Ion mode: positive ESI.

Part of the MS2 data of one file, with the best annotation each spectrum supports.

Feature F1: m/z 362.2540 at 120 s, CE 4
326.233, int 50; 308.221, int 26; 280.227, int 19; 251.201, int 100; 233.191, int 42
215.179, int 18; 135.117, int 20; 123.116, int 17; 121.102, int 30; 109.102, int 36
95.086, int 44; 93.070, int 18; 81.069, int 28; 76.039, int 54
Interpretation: C18H36NO6+; most likely C18H35NO6 as [M+H]+. No structure assigned. Likely class: Carboxylic acids and derivatives.
Chance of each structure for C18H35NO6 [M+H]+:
O=C(O)CNC(=O)CCCCCCCC(O)C(O)CCCCCCO (in silico) 0.16
not listed 0.84
Fragment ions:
326.233 C18H32NO4+ loss of 2 H2O
280.227 C17H30NO2+ loss of CH6O4
251.201 C16H27O2+
233.191 C16H25O+
135.117 C10H15+
123.116 C9H15+
121.102 C9H13+
109.102 C8H13+
95.086 C7H11+
93.070 C7H9+
81.069 C6H9+
76.039 C2H6NO2+

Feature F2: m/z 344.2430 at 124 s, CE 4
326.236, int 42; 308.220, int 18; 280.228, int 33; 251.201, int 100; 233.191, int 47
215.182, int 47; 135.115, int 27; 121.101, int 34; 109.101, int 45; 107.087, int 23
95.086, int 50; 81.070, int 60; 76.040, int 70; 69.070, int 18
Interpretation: C18H34NO5+; most likely C18H33NO5 as [M+H]+. No structure assigned.
Chance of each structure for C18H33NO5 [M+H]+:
O=C(O)CNC(=O)CCCCCCCCC(=O)CCCCCCO (in silico) 0.09
16-(carboxymethylamino)-16-oxohexadecanoic acid, O=C(O)CCCCCCCCCCCCCCC(=O)NCC(=O)O (in silico) 0.03
not listed 0.88
Fragment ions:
280.228 C17H30NO2+ loss of CH2O2 + H2O
251.201 C16H27O2+ loss of C2H7NO3
233.191 C16H25O+
121.101 C9H13+
109.101 C8H13+
95.086 C7H11+
81.070 C6H9+
76.040 C2H6NO2+
69.070 C5H9+

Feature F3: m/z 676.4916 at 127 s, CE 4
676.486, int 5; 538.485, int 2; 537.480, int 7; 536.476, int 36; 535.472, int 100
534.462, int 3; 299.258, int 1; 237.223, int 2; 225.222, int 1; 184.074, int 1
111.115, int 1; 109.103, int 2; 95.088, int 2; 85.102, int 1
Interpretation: [M+H]+ of PE 31:1, C36H70NO8P (rule-based lipid annotation). Only the total of carbons and double bonds is known.
Fragment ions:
676.486 precursor
535.472 C34H63O4+

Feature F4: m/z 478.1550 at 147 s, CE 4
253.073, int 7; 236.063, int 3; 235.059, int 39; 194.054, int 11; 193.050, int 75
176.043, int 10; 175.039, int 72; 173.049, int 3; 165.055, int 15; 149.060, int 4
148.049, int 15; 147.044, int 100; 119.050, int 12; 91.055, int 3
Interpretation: C19H28NO13+; most likely C19H24O13 as [M+NH4]+. No structure assigned.
Fragment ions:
193.050 C10H9O4+
175.039 C10H7O3+
165.055 C9H9O3+
147.044 C9H7O2+
119.050 C8H7O+

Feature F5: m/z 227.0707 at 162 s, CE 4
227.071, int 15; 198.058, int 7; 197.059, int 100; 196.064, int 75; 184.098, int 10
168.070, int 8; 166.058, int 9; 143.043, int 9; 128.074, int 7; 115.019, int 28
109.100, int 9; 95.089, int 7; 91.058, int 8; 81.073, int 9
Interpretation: No confident match or formula.

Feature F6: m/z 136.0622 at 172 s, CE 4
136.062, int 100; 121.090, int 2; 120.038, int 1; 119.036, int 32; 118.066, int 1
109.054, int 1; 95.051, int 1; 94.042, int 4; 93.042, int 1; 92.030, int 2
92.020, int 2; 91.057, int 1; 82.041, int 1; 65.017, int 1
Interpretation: [M+H]+, C5H5N5, Nc1ncnc2[nH]cnc12, Adenine [level 2].
Fragment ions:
136.062 precursor
119.036 C5H3N4+ loss of NH3
82.041 C3H4N3+ loss of C2H2N2

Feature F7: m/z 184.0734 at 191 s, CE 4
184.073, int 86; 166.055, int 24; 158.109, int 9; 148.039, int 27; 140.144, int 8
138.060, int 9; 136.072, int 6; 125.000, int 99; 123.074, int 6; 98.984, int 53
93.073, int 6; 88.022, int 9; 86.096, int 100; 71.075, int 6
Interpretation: The ion is C5H15NO4P+.
Fragment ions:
184.073 precursor
125.000 C2H6O4P+ loss of C3H9N
98.984 H4O4P+ loss of C5H11N
86.096 C5H12N+ loss of H3PO4

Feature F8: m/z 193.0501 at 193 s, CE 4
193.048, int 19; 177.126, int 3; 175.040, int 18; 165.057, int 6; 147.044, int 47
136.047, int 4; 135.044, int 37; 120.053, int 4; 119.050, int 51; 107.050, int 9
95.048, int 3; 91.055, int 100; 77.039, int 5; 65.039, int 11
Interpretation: The ion is C10H9O4+.
Fragment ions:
193.048 precursor
175.040 C10H7O3+ loss of H2O
147.044 C9H7O2+ loss of CH2O2
135.044 C8H7O2+ loss of C2H2O2
119.050 C8H7O+ loss of C2H2O3
107.050 C7H7O+ loss of C3H2O3
91.055 C7H7+
77.039 C6H5+
65.039 C5H5+

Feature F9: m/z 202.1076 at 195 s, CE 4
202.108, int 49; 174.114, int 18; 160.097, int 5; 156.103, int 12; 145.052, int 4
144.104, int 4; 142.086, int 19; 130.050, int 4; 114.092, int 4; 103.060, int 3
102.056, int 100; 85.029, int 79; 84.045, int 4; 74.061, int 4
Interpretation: The ion is C9H16NO4+.
Fragment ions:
202.108 precursor
174.114 C8H16NO3+ loss of CO
160.097 C7H14NO3+ loss of C2H2O
156.103 C8H14NO2+ loss of CH2O2
142.086 C7H12NO2+ loss of C2H4O2
130.050 C5H8NO3+ loss of C4H8O
102.056 C4H8NO2+
85.029 C4H5O2+
84.045 C4H6NO+

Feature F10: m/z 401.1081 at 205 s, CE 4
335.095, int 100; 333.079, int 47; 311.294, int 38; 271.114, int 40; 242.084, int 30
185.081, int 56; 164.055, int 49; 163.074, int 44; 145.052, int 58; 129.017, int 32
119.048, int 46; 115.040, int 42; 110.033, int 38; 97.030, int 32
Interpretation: No confident match or formula.

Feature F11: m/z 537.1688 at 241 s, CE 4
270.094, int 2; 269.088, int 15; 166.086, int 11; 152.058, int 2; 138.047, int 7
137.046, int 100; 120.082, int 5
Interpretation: The ion is C20H25N8O10+.
Chance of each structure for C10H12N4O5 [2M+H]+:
Inosine, O=c1nc[nH]c2c1ncn2C1OC(CO)C(O)C1O 0.30
Allopurinol riboside, OCC1OC(n2ncc3c(O)ncnc32)C(O)C1O 0.05
not listed 0.65
Fragment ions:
166.086 C9H12NO2+
137.046 C5H5N4O+
120.082 C8H10N+

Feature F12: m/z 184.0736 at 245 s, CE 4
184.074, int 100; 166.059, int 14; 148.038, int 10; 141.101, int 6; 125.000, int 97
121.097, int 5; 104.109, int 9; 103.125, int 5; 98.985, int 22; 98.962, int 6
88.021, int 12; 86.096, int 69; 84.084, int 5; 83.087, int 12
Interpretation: The ion is C5H15NO4P+.
Fragment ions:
184.074 precursor
125.000 C2H6O4P+ loss of C3H9N
98.985 H4O4P+ loss of C5H11N
86.096 C5H12N+ loss of H3PO4

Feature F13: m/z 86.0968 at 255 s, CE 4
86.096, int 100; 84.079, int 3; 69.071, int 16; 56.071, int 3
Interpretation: The ion is C5H12N+.
Fragment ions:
86.096 precursor
69.071 C5H9+ loss of NH3

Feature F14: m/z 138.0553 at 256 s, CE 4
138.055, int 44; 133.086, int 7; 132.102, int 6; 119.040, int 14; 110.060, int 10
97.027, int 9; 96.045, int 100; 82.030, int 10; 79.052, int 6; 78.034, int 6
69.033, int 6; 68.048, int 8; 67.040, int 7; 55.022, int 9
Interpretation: The ion is C7H8NO2+. May be an in-source fragment.
Fragment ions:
138.055 precursor
110.060 C6H8NO+ loss of CO
96.045 C5H6NO+ loss of C2H2O
82.030 C4H4NO+ loss of C3H4O
78.034 C5H4N+ loss of C2H4O2
69.033 C4H5O+ loss of C3H3NO

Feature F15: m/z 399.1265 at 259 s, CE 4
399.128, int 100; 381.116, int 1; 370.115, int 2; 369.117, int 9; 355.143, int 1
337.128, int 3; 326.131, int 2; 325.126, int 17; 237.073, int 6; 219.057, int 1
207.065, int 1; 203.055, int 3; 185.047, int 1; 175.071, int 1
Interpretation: C16H24NaO10+; most likely C16H24O10 as [M+Na]+. No structure assigned.
Fragment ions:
399.128 precursor
381.116 C16H22NaO9+ loss of H2O
369.117 C15H22NaO9+ loss of CH2O
337.128 C15H22NaO7+ loss of CH2O3
325.126 C14H22NaO7+ loss of C2H2O3
237.073 C10H14NaO5+
207.065 C11H11O4+
203.055 C8H11O6+

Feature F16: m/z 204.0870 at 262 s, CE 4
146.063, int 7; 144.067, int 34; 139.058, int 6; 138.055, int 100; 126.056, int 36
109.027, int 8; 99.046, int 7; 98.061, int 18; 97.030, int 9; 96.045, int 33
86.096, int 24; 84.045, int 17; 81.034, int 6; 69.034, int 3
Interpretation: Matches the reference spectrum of N-acetylglucosamine. Formula C8H15NO6, ion [M+H-H2O]+, structure N(C(C)=O)C1C(O)OC(CO)C(O)C1O. Ambiguous: N-Acetyl-D-Mannosamine (CC(=O)NC(C=O)C(O)C(O)C(O)CO) fits too.
Fragment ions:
144.067 C6H10NO3+ loss of C2H4O2
138.055 C7H8NO2+ loss of CH6O3
126.056 C6H8NO2+ loss of C2H6O3
98.061 C5H8NO+
96.045 C5H6NO+
84.045 C4H6NO+
81.034 C5H5O+
69.034 C4H5O+

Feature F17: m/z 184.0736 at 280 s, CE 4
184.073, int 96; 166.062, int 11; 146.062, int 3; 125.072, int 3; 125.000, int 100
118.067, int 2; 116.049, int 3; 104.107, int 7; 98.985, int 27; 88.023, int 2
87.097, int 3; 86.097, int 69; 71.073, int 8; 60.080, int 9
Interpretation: The ion is C5H15NO4P+.
Fragment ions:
184.073 precursor
125.000 C2H6O4P+ loss of C3H9N
104.107 C5H14NO+ loss of HPO3
98.985 H4O4P+ loss of C5H11N
86.097 C5H12N+ loss of H3PO4
60.080 C3H10N+

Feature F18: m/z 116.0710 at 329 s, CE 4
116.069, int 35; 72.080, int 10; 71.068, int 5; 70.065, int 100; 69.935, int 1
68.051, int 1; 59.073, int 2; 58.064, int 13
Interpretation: The ion is C5H10NO2+. May be an in-source fragment.
Fragment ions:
70.065 C4H8N+ loss of CH2O2
58.064 C3H8N+ loss of C2H2O2

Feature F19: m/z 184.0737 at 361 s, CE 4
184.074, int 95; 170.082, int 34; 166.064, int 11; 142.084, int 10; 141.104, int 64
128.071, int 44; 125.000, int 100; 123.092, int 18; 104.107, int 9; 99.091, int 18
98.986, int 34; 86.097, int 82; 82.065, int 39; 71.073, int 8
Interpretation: The ion is C5H15NO4P+.
Fragment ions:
184.074 precursor
166.064 C5H13NO3P+ loss of H2O
125.000 C2H6O4P+ loss of C3H9N
104.107 C5H14NO+ loss of HPO3
86.097 C5H12N+ loss of H3PO4
82.065 C5H8N+

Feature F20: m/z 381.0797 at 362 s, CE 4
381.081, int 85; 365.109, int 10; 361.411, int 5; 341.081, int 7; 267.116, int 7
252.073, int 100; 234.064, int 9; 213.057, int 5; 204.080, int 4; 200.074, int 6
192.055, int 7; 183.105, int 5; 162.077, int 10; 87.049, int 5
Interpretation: No confident match or formula.

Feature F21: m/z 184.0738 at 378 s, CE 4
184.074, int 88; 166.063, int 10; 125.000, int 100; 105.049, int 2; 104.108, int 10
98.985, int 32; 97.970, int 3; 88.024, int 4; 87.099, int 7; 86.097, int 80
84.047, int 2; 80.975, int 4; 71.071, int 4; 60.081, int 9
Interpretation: The ion is C5H15NO4P+.
Fragment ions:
184.074 precursor
166.063 C5H13NO3P+ loss of H2O
125.000 C2H6O4P+ loss of C3H9N
104.108 C5H14NO+ loss of HPO3
98.985 H4O4P+ loss of C5H11N
86.097 C5H12N+ loss of H3PO4
60.081 C3H10N+

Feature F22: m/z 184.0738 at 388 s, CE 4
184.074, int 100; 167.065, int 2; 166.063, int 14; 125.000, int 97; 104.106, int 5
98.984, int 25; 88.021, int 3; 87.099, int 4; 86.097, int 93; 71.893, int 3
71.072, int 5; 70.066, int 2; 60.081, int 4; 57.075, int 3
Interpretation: The ion is C5H15NO4P+.
Fragment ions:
184.074 precursor
166.063 C5H13NO3P+ loss of H2O
125.000 C2H6O4P+ loss of C3H9N
98.984 H4O4P+ loss of C5H11N
86.097 C5H12N+ loss of H3PO4
60.081 C3H10N+

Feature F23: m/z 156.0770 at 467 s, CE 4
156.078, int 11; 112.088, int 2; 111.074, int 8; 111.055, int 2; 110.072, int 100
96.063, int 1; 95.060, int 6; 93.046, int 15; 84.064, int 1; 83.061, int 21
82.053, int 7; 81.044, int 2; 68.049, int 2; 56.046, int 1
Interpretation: histidine, C6H9N3O2, [M+H]+, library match (level 2). SMILES NC(Cc1cnc[nH]1)C(=O)O.
Fragment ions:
156.078 precursor
111.055 C5H7N2O+ loss of CH3NO
110.072 C5H8N3+ histidine immonium
95.060 C5H7N2+ loss of CH3NO2
93.046 C5H5N2+ loss of CH5NO2
83.061 C4H7N2+ from *Cc1cnc[nH]1
81.044 C4H5N2+ from *Cc1cnc[nH]1
68.049 C4H6N+ loss of C2H4N2O2

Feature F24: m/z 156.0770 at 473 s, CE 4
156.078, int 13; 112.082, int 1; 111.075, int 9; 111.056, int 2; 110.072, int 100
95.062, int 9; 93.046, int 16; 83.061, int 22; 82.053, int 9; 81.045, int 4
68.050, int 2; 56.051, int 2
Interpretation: histidine, C6H9N3O2, [M+H]+, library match (level 2). SMILES NC(Cc1cnc[nH]1)C(=O)O.
Fragment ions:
156.078 precursor
111.056 C5H7N2O+ loss of CH3NO
110.072 C5H8N3+ histidine immonium
95.062 C5H7N2+ loss of CH3NO2
93.046 C5H5N2+ loss of CH5NO2
83.061 C4H7N2+ from *Cc1cnc[nH]1
81.045 C4H5N2+ from *Cc1cnc[nH]1
68.050 C4H6N+ loss of C2H4N2O2
56.051 C3H6N+
